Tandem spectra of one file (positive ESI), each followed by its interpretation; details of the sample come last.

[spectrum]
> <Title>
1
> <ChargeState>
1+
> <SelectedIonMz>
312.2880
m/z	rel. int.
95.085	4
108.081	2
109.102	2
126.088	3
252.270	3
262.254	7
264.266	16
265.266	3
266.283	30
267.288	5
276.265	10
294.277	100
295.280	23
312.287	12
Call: The ion is C19H38NO2+. Estimated probability 1.00. RT 5.3 min.
Peak formulas, by exact mass: 312.287 = precursor; 294.277 = C19H36NO+ (loss of H2O); 276.265 = C19H34N+ (loss of 2 H2O); 266.283 = C18H36N+ (loss of CH2O2); 264.266 = C18H34N+ (loss of CH4O2); 262.254 = C18H32N+ (loss of CH6O2); 95.085 = C7H11+

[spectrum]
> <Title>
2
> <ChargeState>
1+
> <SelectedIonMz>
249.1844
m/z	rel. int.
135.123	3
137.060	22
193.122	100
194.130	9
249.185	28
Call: Likely formula C16H24O2 ([M+H]+, ion C16H25O2+). Estimated probability 0.90. RT 6.1 min.
Ranked candidates for C16H24O2 [M+H]+: 3',5'-Bis(tert-butyl)-4'-hydroxyacetophenone, CC(=O)c1cc(C(C)(C)C)c(O)c(C(C)(C)C)c1, p=0.07; 2-(3-methylbut-2-enyl)-4-pentylbenzene-1,3-diol, CCCCCc1ccc(O)c(CC=C(C)C)c1O, p=0.04; something else, p=0.89
Peak formulas, by exact mass: 249.185 = precursor; 193.122 = C12H17O2+ (loss of C4H8); 137.060 = C8H9O2+ (loss of C8H16)

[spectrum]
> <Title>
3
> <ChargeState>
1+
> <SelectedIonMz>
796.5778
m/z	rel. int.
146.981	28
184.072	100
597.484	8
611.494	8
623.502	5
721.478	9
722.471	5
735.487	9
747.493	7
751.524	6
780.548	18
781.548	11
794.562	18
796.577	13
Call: Likely formula C45H82NO8P ([M+H]+, ion C45H83NO8P+). Estimated probability 0.93. RT 8.6 min.
Peak formulas, by exact mass: 796.577 = precursor; 780.548 = C44H79NO8P+ (loss of CH4); 751.524 = C43H76O8P+ (loss of C2H7N); 623.502 = C34H72O7P+ (loss of C11H11NO); 611.494 = C33H72O7P+ (loss of C12H11NO); 184.072 = C5H15NO4P+

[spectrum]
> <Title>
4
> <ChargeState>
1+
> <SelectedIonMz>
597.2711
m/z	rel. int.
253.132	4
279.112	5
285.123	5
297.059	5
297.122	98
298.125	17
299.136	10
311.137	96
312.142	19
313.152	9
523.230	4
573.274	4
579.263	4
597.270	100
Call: Likely formula C34H36N4O6 ([M+H]+, ion C34H37N4O6+). Likely class: Tetrapyrroles and derivatives. Estimated probability 0.90. RT 5.5 min.
Ranked candidates for C34H36N4O6 [M+H]+: C=CC1=C(C)C(C=c2[nH]c(=Cc3[nH]c(C=C4NC(=O)C(C)=C4C=C)c(C)c3CCC(=O)O)c(CCC(=O)OC)c2C)=NC1=O (in silico), p=0.05; C=CC1=C(C)C(C=c2[nH]c(=Cc3[nH]c(C=C4NC(=O)C(C)=C4C=C)c(C)c3CCC(=O)OC)c(CCC(=O)O)c2C)=NC1=O (in silico), p=0.05; something else, p=0.90
Peak formulas, by exact mass: 597.270 = precursor; 523.230 = C31H31N4O4+ (loss of C3H6O2); 313.152 = C18H21N2O3+; 311.137 = C18H19N2O3+; 299.136 = C17H19N2O3+; 297.122 = C17H17N2O3+; 297.059 = C14H9N4O4+; 285.123 = C16H17N2O3+; 279.112 = C17H15N2O2+; 253.132 = C16H17N2O+

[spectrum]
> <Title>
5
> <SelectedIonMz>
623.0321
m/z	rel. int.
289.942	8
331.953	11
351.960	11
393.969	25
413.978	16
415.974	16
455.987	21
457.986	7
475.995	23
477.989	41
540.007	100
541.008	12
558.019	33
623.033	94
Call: Unknown. RT 3.3 min.

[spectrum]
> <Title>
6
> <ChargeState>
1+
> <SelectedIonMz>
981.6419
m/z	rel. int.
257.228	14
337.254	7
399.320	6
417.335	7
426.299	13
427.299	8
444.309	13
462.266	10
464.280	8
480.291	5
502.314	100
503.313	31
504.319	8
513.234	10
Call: Best ion formula, uncertain: C54H90N2NaO12+. Estimated probability 0.82. RT 4.9 min.

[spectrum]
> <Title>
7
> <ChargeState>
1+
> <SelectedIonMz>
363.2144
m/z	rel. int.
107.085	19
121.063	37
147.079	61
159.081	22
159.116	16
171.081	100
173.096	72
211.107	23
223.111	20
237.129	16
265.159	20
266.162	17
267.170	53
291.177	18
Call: Likely formula C21H30O5 ([M+H]+, ion C21H31O5+). Likely class: Steroids and steroid derivatives. Estimated probability 0.77. RT 3.8 min.
Peak formulas, by exact mass: 265.159 = C19H21O+ (loss of C2H10O4); 173.096 = C12H13O+ (loss of C9H18O4); 171.081 = C12H11O+ (loss of C9H20O4); 159.116 = C12H15+; 159.081 = C11H11O+; 147.079 = C10H11O+; 121.063 = C8H9O+; 107.085 = C8H11+

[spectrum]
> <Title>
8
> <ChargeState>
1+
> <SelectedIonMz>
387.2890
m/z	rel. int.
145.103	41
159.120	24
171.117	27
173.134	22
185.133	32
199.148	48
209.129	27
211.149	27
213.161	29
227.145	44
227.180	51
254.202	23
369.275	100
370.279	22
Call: The ion is C25H39O3+. Estimated probability 1.00. RT 5.6 min.
Peak formulas, by exact mass: 369.275 = C25H37O2+ (loss of H2O); 227.180 = C17H23+ (loss of C8H16O3); 213.161 = C16H21+ (loss of C9H18O3); 209.129 = C16H17+ (loss of C9H22O3); 199.148 = C15H19+ (loss of C10H20O3); 185.133 = C14H17+; 171.117 = C13H15+

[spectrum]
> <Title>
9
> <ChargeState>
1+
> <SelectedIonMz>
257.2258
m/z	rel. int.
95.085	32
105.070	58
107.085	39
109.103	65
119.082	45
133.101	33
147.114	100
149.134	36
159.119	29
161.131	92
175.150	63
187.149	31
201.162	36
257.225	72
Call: The ion is C19H29+. Estimated probability 1.00. RT 4.9 min.
Ranked candidates: Androstenol, CC12C=CCC1C1CCC3CC(O)CCC3(C)C1CC2 as [M+H-H2O]+, p=0.07; Androstane-3,17-diol, CC12CCC3C(CCC4CC(O)CCC43C)C1CCC2O as [M+H-2H2O]+, p=0.04; something else, p=0.89
Peak formulas, by exact mass: 257.225 = precursor; 201.162 = C15H21+ (loss of C4H8); 161.131 = C12H17+ (loss of C7H12); 147.114 = C11H15+ (loss of C8H14); 133.101 = C10H13+ (loss of C9H16); 107.085 = C8H11+ (loss of C11H18); 105.070 = C8H9+ (loss of C11H20); 95.085 = C7H11+ (loss of C12H18)

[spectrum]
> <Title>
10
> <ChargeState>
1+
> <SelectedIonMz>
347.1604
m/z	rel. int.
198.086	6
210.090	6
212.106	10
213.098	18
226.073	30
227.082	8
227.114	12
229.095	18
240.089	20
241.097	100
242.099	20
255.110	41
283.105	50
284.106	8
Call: Likely formula C18H22N2O5 ([M+H]+, ion C18H23N2O5+). Estimated probability 0.93. RT 4.2 min.
Peak formulas, by exact mass: 283.105 = C16H15N2O3+ (loss of C2H8O2); 255.110 = C15H15N2O2+ (loss of C3H8O3); 241.097 = C14H13N2O2+ (loss of C4H10O3); 229.095 = C13H13N2O2+ (loss of C5H10O3); 227.082 = C13H11N2O2+ (loss of C5H12O3); 212.106 = C14H14NO+ (loss of C4H9NO4); 210.090 = C14H12NO+ (loss of C4H11NO4)

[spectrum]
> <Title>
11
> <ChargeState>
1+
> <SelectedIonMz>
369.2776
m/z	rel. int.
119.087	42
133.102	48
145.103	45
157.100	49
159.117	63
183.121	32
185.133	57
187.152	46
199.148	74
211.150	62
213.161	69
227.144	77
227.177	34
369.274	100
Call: The ion is C25H37O2+. Estimated probability 1.00. Possibly an in-source product of scan 8. RT 5.6 min.
Peak formulas, by exact mass: 369.274 = precursor; 227.177 = C17H23+ (loss of C8H14O2); 227.144 = C16H19O+ (loss of C9H18O); 213.161 = C16H21+ (loss of C9H16O2); 199.148 = C15H19+ (loss of C10H18O2); 185.133 = C14H17+ (loss of C11H20O2); 159.117 = C12H15+; 157.100 = C12H13+

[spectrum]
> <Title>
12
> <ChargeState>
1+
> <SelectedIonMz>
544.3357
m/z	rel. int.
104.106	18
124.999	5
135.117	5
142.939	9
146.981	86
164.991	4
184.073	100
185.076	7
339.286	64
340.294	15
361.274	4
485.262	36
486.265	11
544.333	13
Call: The ion is C26H52NNaO7P+. Estimated probability 0.95. RT 6.0 min.
Peak formulas, by exact mass: 544.333 = precursor; 485.262 = C23H43NaO7P+ (loss of C3H9N); 146.981 = C2H5NaO4P+; 135.117 = C10H15+; 104.106 = C5H14NO+

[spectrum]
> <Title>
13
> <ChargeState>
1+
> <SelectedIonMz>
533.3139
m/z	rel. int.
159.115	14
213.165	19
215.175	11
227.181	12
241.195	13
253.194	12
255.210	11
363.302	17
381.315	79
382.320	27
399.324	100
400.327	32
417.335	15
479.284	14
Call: [M+H]+ of C27H48O8S; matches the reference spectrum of CC(CCCC(C)(O)COS(=O)(=O)O)C1CCC2C3C(O)CC4CC(O)CCC4(C)C3CC(O)C12C. RT 4.9 min.
Peak formulas, by exact mass: 479.284 = C27H43O5S+ (loss of 3 H2O); 417.335 = C24H49O3S+ (loss of C3O5); 399.324 = C24H47O2S+ (loss of C3H2O6); 381.315 = C24H45OS+ (loss of C3H4O7); 255.210 = C19H27+; 253.194 = C19H25+; 227.181 = C14H27S+; 213.165 = C13H25S+; 159.115 = C12H15+

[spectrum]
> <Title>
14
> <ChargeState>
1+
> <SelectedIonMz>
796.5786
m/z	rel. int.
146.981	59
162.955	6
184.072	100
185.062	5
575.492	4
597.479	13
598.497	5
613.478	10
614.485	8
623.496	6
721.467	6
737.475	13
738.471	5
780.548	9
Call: Likely formula C45H82NO8P ([M+H]+, ion C45H83NO8P+). Likely class: Glycerophospholipids. Estimated probability 0.92. RT 8.0 min.
Peak formulas, by exact mass: 780.548 = C44H79NO8P+ (loss of CH4); 623.496 = C34H72O7P+ (loss of C11H11NO); 184.072 = C5H15NO4P+

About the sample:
Source given for the study: animalia
Mass spectrometer: maXis
Preparation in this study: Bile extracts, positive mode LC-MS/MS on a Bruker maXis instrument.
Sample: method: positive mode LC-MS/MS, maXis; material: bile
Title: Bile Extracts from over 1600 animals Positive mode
Keywords: Bile Acids, Animals, Bile Salts
